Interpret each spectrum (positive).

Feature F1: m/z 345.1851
• 72.9829(42)
• 80.0737(40)
• 84.0115(38)
• 91.0548(199) [C7H7+]
• 105.0337(188) [C7H5O+]
• 105.0699(112) [C8H9+]
• 107.0494(50) [C7H7O+]
• 119.0855(60) [C9H11+]
• 129.0701(107) [C10H9+]
• 131.0856(1000) [C10H11+]
• 133.0649(96) [C9H9O+]
• 145.0642(102) [C10H9O+]
• 147.0804(102) [C10H11O+]
• 209.0963(41) [C15H13O+]
• 223.1115(85) [C16H15O+]
• 233.1336(51) [C18H17+]
• 303.3394(51)
• 327.2758(38)
Call: Tentative composition C24H25O2+. Estimated probability 0.84. Observed at 711 s.

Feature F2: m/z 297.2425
• 57.0706(1000) [C4H9+]
• 67.0550(314) [C5H7+]
• 69.0705(278) [C5H9+]
• 71.0861(651) [C5H11+]
• 79.0547(142) [C6H7+]
• 81.0705(432) [C6H9+]
• 83.0863(235) [C6H11+]
• 85.1017(343) [C6H13+]
• 93.0703(188) [C7H9+]
• 95.0859(701) [C7H11+]
• 97.1017(241) [C7H13+]
• 109.1015(284) [C8H13+]
• 121.1015(280) [C9H13+]
• 197.1901(280) [C13H25O+]
• 237.2218(517) [C16H29O+]
• 266.9998(198)
• 283.0311(406)
• 297.2432(516) [C18H33O3+ (precursor)]
Call: Composition C18H33O3+; not identified further. Estimated probability 1.00. Observed at 713 s.

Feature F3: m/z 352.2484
• 57.0705(153) [C4H9+]
• 74.0970(1000) [C4H12N+]
• 149.1718(56)
• 210.9246(52)
• 220.0154(130)
• 259.9433(51)
• 298.3641(60)
Call: Composition C20H34NO4+; not identified further. Estimated probability 0.93. Observed at 714 s.

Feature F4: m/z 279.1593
• 55.0549(39) [C4H7+]
• 57.0706(237) [C4H9+]
• 67.0550(120) [C5H7+]
• 69.0706(44) [C5H9+]
• 81.0704(158) [C6H9+]
• 83.0863(27)
• 93.0705(35)
• 95.0859(199) [C7H11+]
• 97.1014(32)
• 107.0861(30)
• 109.1015(91) [C8H13+]
• 121.1013(34) [C9H13+]
• 123.1173(29) [C9H15+]
• 125.0964(28)
• 135.1170(29) [C10H15+]
• 149.0234(1000) [C8H5O3+]
• 201.0460(34)
• 219.0564(66)
Call: [M+H]+ of C16H22O4. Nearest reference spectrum Dibutyl phthalate, CCCCOC(=O)c1ccccc1C(=O)OCCCC; the fit is partial, so an isomer is as likely. The spectrum does not separate it from O=C1CCC2(CC1)OOC1(O2)C2CC3CC(C2)CC1C3. Belongs to Benzene and substituted derivatives. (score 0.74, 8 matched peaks). Observed at 715 s.

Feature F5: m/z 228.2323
• 55.0550(9) [C4H7+]
• 57.0706(91) [C4H9+]
• 69.0704(21) [C5H9+]
• 71.0498(8) [C4H7O+]
• 71.0862(36) [C5H11+]
• 74.0607(47) [C3H8NO+]
• 83.0861(14) [C6H11+]
• 85.1017(16) [C6H13+]
• 88.0762(187) [C4H10NO+]
• 95.0857(7)
• 97.1016(7)
• 100.0763(10) [C5H10NO+]
• 102.0918(105) [C5H12NO+]
• 116.1074(30) [C6H14NO+]
• 130.1227(12) [C7H16NO+]
• 144.1382(5)
• 217.2393(9)
• 228.2322(1000) [C14H30NO+ (precursor)]
Call: Tetradecanamide, CCCCCCCCCCCCCC(N)=O or a close isomer (C14H29NO, [M+H]+). Class: Fatty Acyls. Estimated probability 0.93. Observed at 718 s.
Candidates for C14H29NO [M+H]+, with the chance of each: 93% Tetradecanamide, CCCCCCCCCCCCCC(N)=O; 7% something else

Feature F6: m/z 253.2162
• 55.0548(123) [C4H7+]
• 57.0706(489) [C4H9+]
• 67.0549(212) [C5H7+]
• 69.0705(328) [C5H9+]
• 71.0498(493) [C4H7O+]
• 71.0860(170) [C5H11+]
• 81.0705(324) [C6H9+]
• 83.0865(197) [C6H11+]
• 85.1014(83) [C6H13+]
• 95.0860(476) [C7H11+]
• 97.1012(125) [C7H13+]
• 109.1014(257) [C8H13+]
• 123.1168(83) [C9H15+]
• 133.1009(64) [C10H13+]
• 197.1169(130)
• 224.2536(77)
• 225.1965(86)
• 225.2211(1000) [C15H29O+]
Call: Composition C16H29O2+; not identified further. Class: Fatty Acyls. Estimated probability 1.00. Observed at 720 s.

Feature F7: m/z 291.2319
• 55.0550(158) [C4H7+]
• 67.0549(365) [C5H7+]
• 69.0705(173) [C5H9+]
• 79.0548(653) [C6H7+]
• 81.0705(561) [C6H9+]
• 91.0547(176) [C7H7+]
• 93.0704(1000) [C7H9+]
• 95.0861(429) [C7H11+]
• 105.0702(139) [C8H9+]
• 107.0859(713) [C8H11+]
• 109.1017(216) [C8H13+]
• 119.0858(138) [C9H11+]
• 121.1014(640) [C9H13+]
• 133.1012(224) [C10H13+]
• 135.1169(794) [C10H15+]
• 147.1171(165) [C11H15+]
• 149.1324(462) [C11H17+]
• 291.2324(330) [C19H31O2+ (precursor)]
Call: Composition C19H31O2+; not identified further. Class: Fatty Acyls. Estimated probability 1.00. Observed at 723 s.

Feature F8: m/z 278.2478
• 67.0549(574) [C5H7+]
• 69.0705(148) [C5H9+]
• 81.0704(871) [C6H9+]
• 83.0860(150) [C6H11+]
• 93.0702(263) [C7H9+]
• 95.0859(1000) [C7H11+]
• 107.0861(252) [C8H11+]
• 109.1016(643) [C8H13+]
• 121.1013(340) [C9H13+]
• 123.1172(372) [C9H15+]
• 133.1011(145) [C10H13+]
• 135.1167(247) [C10H15+]
• 147.1165(173) [C11H15+]
• 149.1323(222) [C11H17+]
• 163.1477(184) [C12H19+]
• 243.2107(384) [C18H27+]
• 261.2216(601) [C18H29O+]
• 278.2469(238) [C18H32NO+ (precursor)]
Call: Composition C18H32NO+; not identified further. Estimated probability 0.96. Observed at 725 s.

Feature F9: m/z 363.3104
• 57.0706(420) [C4H9+]
• 71.0862(357) [C5H11+]
• 77.0701(51)
• 85.1018(220) [C6H13+]
• 89.0602(1000)
• 90.1124(43)
• 133.0861(167)
• 195.1229(55) [C8H19O5+]
• 218.9181(211)
• 299.1586(64)
• 303.3264(57)
Call: [M+H]+ of C20H42O5. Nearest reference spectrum 3,6,9,12-Tetraoxatetracosan-1-ol, CCCCCCCCCCCCOCCOCCOCCOCCO; the fit is partial, so an isomer is as likely. Branching and double-bond position are not determined by this spectrum. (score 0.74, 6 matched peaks). Observed at 732 s.

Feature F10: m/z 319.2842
• 57.0706(490) [C4H9+]
• 71.0861(411) [C5H11+]
• 85.1015(200) [C6H13+]
• 89.0602(1000)
• 105.0503(45)
• 133.0860(75)
• 151.0959(98) [C6H15O4+]
• 224.2714(71)
Call: Putatively Triethylene Glycol Monododecyl Ether (C18H38O4, [M+H]+): CCCCCCCCCCCCOCCOCCOCCO Chain, branch and double-bond positions are not determined. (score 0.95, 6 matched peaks). Observed at 733 s.

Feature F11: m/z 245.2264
• 67.0549(209) [C5H7+]
• 81.0705(294) [C6H9+]
• 91.0547(206) [C7H7+]
• 93.0704(244) [C7H9+]
• 95.0860(371) [C7H11+]
• 105.0703(197) [C8H9+]
• 107.0858(214) [C8H11+]
• 109.1015(179) [C8H13+]
• 119.0858(272) [C9H11+]
• 121.1014(300) [C9H13+]
• 133.1014(423) [C10H13+]
• 135.1170(200) [C10H15+]
• 147.1169(379) [C11H15+]
• 149.1326(201) [C11H17+]
• 161.1325(352) [C12H17+]
• 163.1482(229) [C12H19+]
• 175.1483(271) [C13H19+]
• 245.2265(1000) [C18H29+ (precursor)]
Call: Composition C18H29+; not identified further. Estimated probability 1.00. Observed at 737 s.

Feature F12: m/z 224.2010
• 55.0550(285) [C4H7+]
• 67.0548(294) [C5H7+]
• 69.0705(412) [C5H9+]
• 81.0705(584) [C6H9+]
• 83.0860(452) [C6H11+]
• 95.0858(773) [C7H11+]
• 97.1016(338) [C7H13+]
• 107.0858(220) [C8H11+]
• 109.1017(742) [C8H13+]
• 114.0915(182) [C6H12NO+]
• 119.0857(215) [C9H11+]
• 123.1172(429) [C9H15+]
• 125.0960(195) [C8H13O+]
• 128.1071(250) [C7H14NO+]
• 133.1016(205)
• 189.1640(1000) [C14H21+]
• 207.1740(606) [C14H23O+]
• 224.2006(674) [C14H26NO+ (precursor)]
Call: Composition C14H26NO+; not identified further. Estimated probability 0.98. Observed at 738 s.

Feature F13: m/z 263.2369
• 57.0706(98) [C4H9+]
• 67.0549(663) [C5H7+]
• 69.0705(127) [C5H9+]
• 79.0548(123) [C6H7+]
• 81.0704(972) [C6H9+]
• 83.0860(125) [C6H11+]
• 93.0703(168) [C7H9+]
• 95.0860(1000) [C7H11+]
• 107.0858(127) [C8H11+]
• 109.1015(606) [C8H13+]
• 121.1013(153) [C9H13+]
• 123.1170(273) [C9H15+]
• 133.1012(125) [C10H13+]
• 135.1169(101) [C10H15+]
• 137.1324(127) [C10H17+]
• 147.1168(98) [C11H15+]
• 245.2263(191) [C18H29+]
• 263.2367(489) [C18H31O+ (precursor)]
Call: Composition C18H31O+; not identified further. Class: Fatty Acyls. Estimated probability 1.00. Observed at 739 s.

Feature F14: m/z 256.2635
• 55.0549(7) [C4H7+]
• 57.0706(88) [C4H9+]
• 64.0640(10)
• 69.0705(20) [C5H9+]
• 71.0497(9) [C4H7O+]
• 71.0862(45) [C5H11+]
• 74.0606(46) [C3H8NO+]
• 83.0861(13) [C6H11+]
• 85.1016(15) [C6H13+]
• 86.0606(8) [C4H8NO+]
• 88.0762(174) [C4H10NO+]
• 95.0858(7) [C7H11+]
• 97.1016(11) [C7H13+]
• 100.0762(12) [C5H10NO+]
• 102.0917(101) [C5H12NO+]
• 116.1074(33) [C6H14NO+]
• 130.1226(13) [C7H16NO+]
• 256.2634(1000) [C16H34NO+ (precursor)]
Call: Putatively Palmitamide (C16H33NO, [M+H]+): CCCCCCCCCCCCCCCC(N)=O Chain isomers are possible. Compound class: Fatty Acyls. Observed at 746 s.

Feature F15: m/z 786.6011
• 60.0815(38)
• 86.0969(184) [C5H12N+]
• 125.0000(107) [C2H6O4P+]
• 140.0682(137)
• 184.0733(1000) [C5H15NO4P+]
Call: Lipid: PC 36:2 (C44H84NO8P, [M+H]+). Only the total of carbons and double bonds is known. Observed at 751 s.

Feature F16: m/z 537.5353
• 57.0705(100) [C4H9+]
• 69.0706(128) [C5H9+]
• 71.0861(46) [C5H11+]
• 81.0703(84) [C6H9+]
• 83.0860(134) [C6H11+]
• 88.0761(42) [C4H10NO+]
• 95.0862(82) [C7H11+]
• 97.0653(37)
• 97.1016(106) [C7H13+]
• 109.1015(52) [C8H13+]
• 111.0809(34)
• 111.1171(38)
• 121.1013(42) [C9H13+]
• 135.1169(46) [C10H15+]
• 247.2420(58) [C18H31+]
• 256.2633(1000) [C16H34NO+]
• 265.2528(68) [C18H33O+]
• 282.2787(128)
Call: Composition C34H69N2O2+; not identified further. Class: Fatty Acyls. Estimated probability 0.90. Observed at 752 s.

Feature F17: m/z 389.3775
• 55.0549(129) [C4H7+]
• 57.0707(65) [C4H9+]
• 67.0549(581) [C5H7+]
• 69.0705(252) [C5H9+]
• 79.0549(70) [C6H7+]
• 81.0704(941) [C6H9+]
• 83.0861(245) [C6H11+]
• 93.0706(74) [C7H9+]
• 95.0860(1000) [C7H11+]
• 97.1016(188) [C7H13+]
• 109.1015(553) [C8H13+]
• 111.1174(83) [C8H15+]
• 121.1013(139) [C9H13+]
• 123.1170(261) [C9H15+]
• 135.1167(108) [C10H15+]
• 137.1327(94) [C10H17+]
• 371.3674(145) [C27H47+]
• 389.3775(372) [C27H49O+ (precursor)]
Call: Tentative composition C27H49O+. Estimated probability 0.85. Observed at 752 s.

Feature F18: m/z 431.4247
• 55.0550(113) [C4H7+]
• 57.0706(176) [C4H9+]
• 67.0549(545) [C5H7+]
• 69.0341(351) [C4H5O+]
• 69.0705(350) [C5H9+]
• 71.0498(113) [C4H7O+]
• 81.0704(970) [C6H9+]
• 83.0861(258) [C6H11+]
• 93.0702(139) [C7H9+]
• 95.0860(1000) [C7H11+]
• 97.1016(235) [C7H13+]
• 109.1015(615) [C8H13+]
• 121.1014(228) [C9H13+]
• 123.1170(300) [C9H15+]
• 135.1168(184) [C10H15+]
• 137.1327(135) [C10H17+]
• 413.4133(136)
• 431.4240(250) [C30H55O+ (precursor)]
Call: Tentative composition C30H55O+. Estimated probability 0.89. Observed at 753 s.

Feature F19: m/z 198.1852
• 55.0549(371) [C4H7+]
• 57.0706(337) [C4H9+]
• 69.0705(490) [C5H9+]
• 71.0863(148) [C5H11+]
• 81.0704(275) [C6H9+]
• 83.0861(1000) [C6H11+]
• 95.0860(183) [C7H11+]
• 97.0653(190) [C6H9O+]
• 97.1016(566) [C7H13+]
• 100.0761(268) [C5H10NO+]
• 107.0859(256) [C8H11+]
• 111.0805(188) [C7H11O+]
• 114.0916(220) [C6H12NO+]
• 121.1013(157) [C9H13+]
• 125.0961(159) [C8H13O+]
• 163.1481(617) [C12H19+]
• 181.1586(335) [C12H21O+]
• 198.1856(665) [C12H24NO+ (precursor)]
Call: Composition C12H24NO+; not identified further. Class: Fatty Acyls. Estimated probability 1.00. Observed at 753 s.
Candidates for C12H25NO2 [M+H-H2O]+, with the chance of each: 7% 3-hydroxydodecanamide, CCCCCCCCCC(O)CC(N)=O; 3% CCCCCCC(O)CCCCC(N)=O (in silico); 90% something else

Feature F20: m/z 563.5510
• 57.0706(362) [C4H9+]
• 69.0705(621) [C5H9+]
• 71.0862(255) [C5H11+]
• 81.0705(322) [C6H9+]
• 83.0861(710) [C6H11+]
• 95.0860(375) [C7H11+]
• 97.0653(201) [C6H9O+]
• 97.1016(631) [C7H13+]
• 100.0761(221) [C5H10NO+]
• 109.1016(243) [C8H13+]
• 111.1172(307) [C8H15+]
• 114.0917(237) [C6H12NO+]
• 121.1014(257) [C9H13+]
• 135.1170(296) [C10H15+]
• 149.1326(210) [C11H17+]
• 247.2422(404) [C18H31+]
• 265.2526(351) [C18H33O+]
• 282.2792(1000) [C18H36NO+]
Call: Composition C36H71N2O2+; not identified further. Class: Fatty Acyls. Estimated probability 1.00. Observed at 753 s.

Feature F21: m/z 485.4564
• 55.0549(343) [C4H7+]
• 57.0706(287) [C4H9+]
• 67.0549(477) [C5H7+]
• 69.0341(238) [C4H5O+]
• 69.0705(738) [C5H9+]
• 71.0862(187) [C5H11+]
• 81.0704(870) [C6H9+]
• 83.0861(758) [C6H11+]
• 93.0703(138) [C7H9+]
• 95.0860(1000) [C7H11+]
• 97.1016(749) [C7H13+]
• 107.0858(139) [C8H11+]
• 109.1015(691) [C8H13+]
• 111.1171(335) [C8H15+]
• 121.1013(182) [C9H13+]
• 123.1170(306) [C9H15+]
• 135.1169(206) [C10H15+]
• 389.3776(198) [C27H49O+]
Call: Ion C30H61O4+, likely [M+H]+ of C30H60O4; structure open. Estimated probability 0.96. Observed at 754 s.
Candidates for C30H60O4 [M+H]+, with the chance of each: 26% 2-[1,2,2-tris(2-hydroxyethyl)cyclodocosyl]ethanol, OCCC1(CCO)CCCCCCCCCCCCCCCCCCCCC1(CCO)CCO; 5% [1,2,2-tris(hydroxymethyl)cyclohexacosyl]methanol, OCC1(CO)CCCCCCCCCCCCCCCCCCCCCCCCC1(CO)CO; 5% cyclotriacontane-1,1,2,2-tetrol, OC1(O)CCCCCCCCCCCCCCCCCCCCCCCCCCCCC1(O)O; 64% something else

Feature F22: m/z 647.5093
• 55.0549(251) [C4H7+]
• 57.0706(248) [C4H9+]
• 67.0549(363) [C5H7+]
• 69.0341(222) [C4H5O+]
• 69.0705(587) [C5H9+]
• 81.0704(808) [C6H9+]
• 83.0861(733) [C6H11+]
• 95.0860(1000) [C7H11+]
• 97.1016(688) [C7H13+]
• 109.1015(706) [C8H13+]
• 111.1171(313) [C8H15+]
• 121.1014(220) [C9H13+]
• 123.1171(347) [C9H15+]
• 135.1169(194) [C10H15+]
• 338.2364(244)
• 366.2309(185)
• 389.3776(382)
• 431.4242(185)
Call: Ion C36H71O9+, likely [M+H]+ of C36H70O9; structure open. Estimated probability 0.91. Observed at 754 s.
Candidates for C36H70O9 [M+H]+, with the chance of each: 11% CC(O)CC(O)CCCCCCCCCCCCCCCCCCCCCCCC(=O)CCOC1OC(CO)C(O)C(O)C1O; 89% something else

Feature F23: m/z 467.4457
• 55.0549(336) [C4H7+]
• 57.0706(302) [C4H9+]
• 67.0549(494) [C5H7+]
• 69.0341(697) [C4H5O+]
• 69.0705(795) [C5H9+]
• 71.0861(183) [C5H11+]
• 81.0704(921) [C6H9+]
• 83.0861(737) [C6H11+]
• 93.0704(181) [C7H9+]
• 95.0860(1000) [C7H11+]
• 97.0653(177) [C6H9O+]
• 97.1016(678) [C7H13+]
• 107.0858(159) [C8H11+]
• 109.1015(801) [C8H13+]
• 111.1171(294) [C8H15+]
• 121.1014(199) [C9H13+]
• 123.1170(296) [C9H15+]
• 135.1169(195) [C10H15+]
Call: Ion C30H59O3+, likely [M+H]+ of C30H58O3; structure open. Class: Fatty Acyls. Estimated probability 0.73. Observed at 754 s.

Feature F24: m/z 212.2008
• 55.0549(476) [C4H7+]
• 57.0705(452) [C4H9+]
• 69.0705(1000) [C5H9+]
• 71.0862(292) [C5H11+]
• 81.0704(348) [C6H9+]
• 83.0861(876) [C6H11+]
• 95.0860(454) [C7H11+]
• 97.0653(280) [C6H9O+]
• 97.1016(917) [C7H13+]
• 100.0762(342) [C5H10NO+]
• 107.0859(239) [C8H11+]
• 111.1172(318) [C8H15+]
• 114.0916(287) [C6H12NO+]
• 121.1013(424)
• 135.1169(263) [C10H15+]
• 177.1638(802) [C13H21+]
• 195.1743(425) [C13H23O+]
• 212.2009(884) [C13H26NO+ (precursor)]
Call: Composition C13H26NO+; not identified further. Estimated probability 1.00. Observed at 755 s.

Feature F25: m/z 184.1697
• 55.0549(253) [C4H7+]
• 57.0706(346) [C4H9+]
• 69.0705(1000) [C5H9+]
• 81.0704(210) [C6H9+]
• 83.0861(993) [C6H11+]
• 86.0606(199) [C4H8NO+]
• 93.0703(240) [C7H9+]
• 95.0860(218) [C7H11+]
• 97.0652(302) [C6H9O+]
• 100.0762(330) [C5H10NO+]
• 107.0858(235) [C8H11+]
• 111.0808(231) [C7H11O+]
• 114.0917(296) [C6H12NO+]
• 121.1012(180) [C9H13+]
• 125.1325(205) [C9H17+]
• 149.1325(811) [C11H17+]
• 167.1432(469) [C11H19O+]
• 184.1695(792) [C11H22NO+ (precursor)]
Call: Composition C11H22NO+; not identified further. Estimated probability 0.99. Observed at 756 s.
Candidates for C11H23NO2 [M+H-H2O]+, with the chance of each: 23% 3-hydroxyundecanamide, CCCCCCCCC(O)CC(N)=O; 77% something else

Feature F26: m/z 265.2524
• 55.0549(413) [C4H7+]
• 57.0706(347) [C4H9+]
• 67.0549(358) [C5H7+]
• 69.0705(1000) [C5H9+]
• 71.0861(203) [C5H11+]
• 81.0704(627) [C6H9+]
• 83.0861(945) [C6H11+]
• 93.0703(222) [C7H9+]
• 95.0860(717) [C7H11+]
• 97.1016(753) [C7H13+]
• 107.0858(188) [C8H11+]
• 109.1015(398) [C8H13+]
• 111.1171(297) [C8H15+]
• 121.1013(346) [C9H13+]
• 135.1169(387) [C10H15+]
• 149.1325(221) [C11H17+]
• 247.2420(288) [C18H31+]
• 265.2523(643) [C18H33O+ (precursor)]
Call: Composition C18H33O+; not identified further. Class: Fatty Acyls. Estimated probability 1.00. May be an in-source fragment of F20. Observed at 757 s.

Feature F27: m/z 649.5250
• 55.0549(254) [C4H7+]
• 57.0706(253) [C4H9+]
• 67.0548(440) [C5H7+]
• 69.0705(601) [C5H9+]
• 71.0498(154) [C4H7O+]
• 71.0861(182) [C5H11+]
• 81.0704(951) [C6H9+]
• 83.0861(739) [C6H11+]
• 95.0859(1000) [C7H11+]
• 97.1016(819) [C7H13+]
• 109.1014(627) [C8H13+]
• 111.1171(411) [C8H15+]
• 121.1014(127) [C9H13+]
• 123.1170(346) [C9H15+]
• 125.1326(144) [C9H17+]
• 137.1326(160) [C10H17+]
• 415.4295(263)
• 433.4400(489)
Call: Ion C36H73O9+, likely [M+H]+ of C36H72O9; structure open. Class: Fatty Acyls. Estimated probability 0.95. Observed at 757 s.
Candidates for C36H72O9 [M+H]+, with the chance of each: 48% 1-(O-glucopyranosyl)-(1,3R,27S,29R)-triacontanetetrol, CC(O)CC(O)CCCCCCCCCCCCCCCCCCCCCCCC(O)CCOC1OC(CO)C(O)C(O)C1O; 52% something else

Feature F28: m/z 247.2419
• 67.0549(344) [C5H7+]
• 69.0705(251) [C5H9+]
• 79.0548(310) [C6H7+]
• 81.0704(648) [C6H9+]
• 83.0861(234) [C6H11+]
• 93.0704(668) [C7H9+]
• 95.0860(631) [C7H11+]
• 97.1017(131) [C7H13+]
• 107.0859(606) [C8H11+]
• 109.1015(333) [C8H13+]
• 121.1014(904) [C9H13+]
• 123.1171(140) [C9H15+]
• 135.1169(1000) [C10H15+]
• 149.1325(589) [C11H17+]
• 163.1482(291) [C12H19+]
• 177.1640(168) [C13H21+]
• 191.1795(134) [C14H23+]
• 247.2420(938) [C18H31+ (precursor)]
Call: Composition C18H31+; not identified further. Estimated probability 1.00. Observed at 758 s.

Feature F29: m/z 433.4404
• 55.0550(495) [C4H7+]
• 57.0706(497) [C4H9+]
• 67.0549(582) [C5H7+]
• 69.0705(902) [C5H9+]
• 71.0498(525) [C4H7O+]
• 71.0861(442) [C5H11+]
• 81.0705(975) [C6H9+]
• 83.0861(875) [C6H11+]
• 85.0654(151) [C5H9O+]
• 85.1017(203) [C6H13+]
• 95.0860(1000) [C7H11+]
• 97.1017(621) [C7H13+]
• 109.1015(622) [C8H13+]
• 111.1172(251) [C8H15+]
• 123.1172(278) [C9H15+]
• 171.0145(226)
• 415.4297(139) [C30H55+]
• 433.4400(679) [C30H57O+ (precursor)]
Call: Tentative composition C30H57O+. Estimated probability 0.69. Possibly an in-source product of F27. Observed at 759 s.

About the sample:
Species: Scytonema hofmannii PCC 7110
MS platform: Q Exactive HF
Method: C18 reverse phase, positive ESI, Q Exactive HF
Material: cell pellet
Extract: methanol-water (4:1)
Data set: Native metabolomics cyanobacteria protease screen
